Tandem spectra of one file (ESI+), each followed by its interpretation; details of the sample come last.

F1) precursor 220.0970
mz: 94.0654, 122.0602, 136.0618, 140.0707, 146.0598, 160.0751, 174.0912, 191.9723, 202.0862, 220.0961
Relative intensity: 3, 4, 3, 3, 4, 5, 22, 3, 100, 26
annotation: -, C7H8NO+ (C5H6O2 lost), -, -, -, C10H10NO+ (C2H4O2 lost), C11H12NO+ (CH2O2 lost), -, C12H12NO2+ (H2O lost), C12H14NO3+ (precursor)
ID: The ion is C12H14NO3+. Estimated probability 1.00. tR 306 s.

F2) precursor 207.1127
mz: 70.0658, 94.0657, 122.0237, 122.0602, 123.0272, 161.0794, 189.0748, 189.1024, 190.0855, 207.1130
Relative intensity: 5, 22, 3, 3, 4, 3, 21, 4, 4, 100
annotation: C4H8N+, C6H8N+, C6H4NO2+ (C5H11N lost), C7H8NO+ (C4H7NO lost), -, -, -, C11H13N2O+ (H2O lost), -, C11H15N2O2+ (precursor)
ID: The ion is C11H15N2O2+. Estimated probability 0.99. tR 303 s.

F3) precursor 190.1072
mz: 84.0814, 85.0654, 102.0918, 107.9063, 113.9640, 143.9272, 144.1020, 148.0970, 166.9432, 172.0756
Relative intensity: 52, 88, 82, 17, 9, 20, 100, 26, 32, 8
annotation: C5H10N+, C5H9O+, C5H12NO+ (C3H4O3 lost), -, -, -, C7H14NO2+ (CH2O2 lost), C6H14NO3+ (C2H2O lost), -, -
ID: The ion is C8H16NO4+. Estimated probability 1.00. tR 304 s.

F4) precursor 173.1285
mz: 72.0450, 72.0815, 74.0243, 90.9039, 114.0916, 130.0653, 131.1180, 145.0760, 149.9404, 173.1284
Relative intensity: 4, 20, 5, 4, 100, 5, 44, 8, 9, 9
annotation: C3H6NO+, C4H10N+, -, -, C6H12NO+ (C2H5NO lost), -, C6H15N2O+ (C2H2O lost), -, -, C8H17N2O2+ (precursor)
ID: Putatively N-(4-acetamidobutyl)acetamide (C8H16N2O2, [M+H]+): CC(=O)NCCCCNC(C)=O. tR 305 s.

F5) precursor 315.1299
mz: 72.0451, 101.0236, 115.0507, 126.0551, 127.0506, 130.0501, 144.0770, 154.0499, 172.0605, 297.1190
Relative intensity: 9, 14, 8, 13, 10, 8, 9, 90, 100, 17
annotation: C3H6NO+, C4H5O3+, C4H7N2O2+, C6H8NO2+, C5H7N2O2+, C5H8NO3+, C5H10N3O2+, C7H8NO3+, C7H10NO4+, C12H17N4O5+ (H2O lost)
ID: Ion C12H19N4O6+, likely [M+H]+ of C12H18N4O6; structure open. Estimated probability 0.89. tR 306 s.

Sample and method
Instrument: Q Exactive
Preparation in this study: Agar plate cultures extracted with ethyl acetate, dried, redissolved in methanol; Vanquish UHPLC, C18 column, water/acetonitrile with formic acid gradient, Q Exactive Orbitrap, mixed polarity mode.
Study design: Streptomyces sp. 11-1-2, a potato scab pathogen, was cultured on two nutrient-rich agar media to profile its specialized metabolites, including the phytotoxins nigericin and geldanamycin. Extracts from strain cultures were compared with medium-only controls.
Medium: modified maltose-yeast extract-malt extract agar
Run type: medium control
Study: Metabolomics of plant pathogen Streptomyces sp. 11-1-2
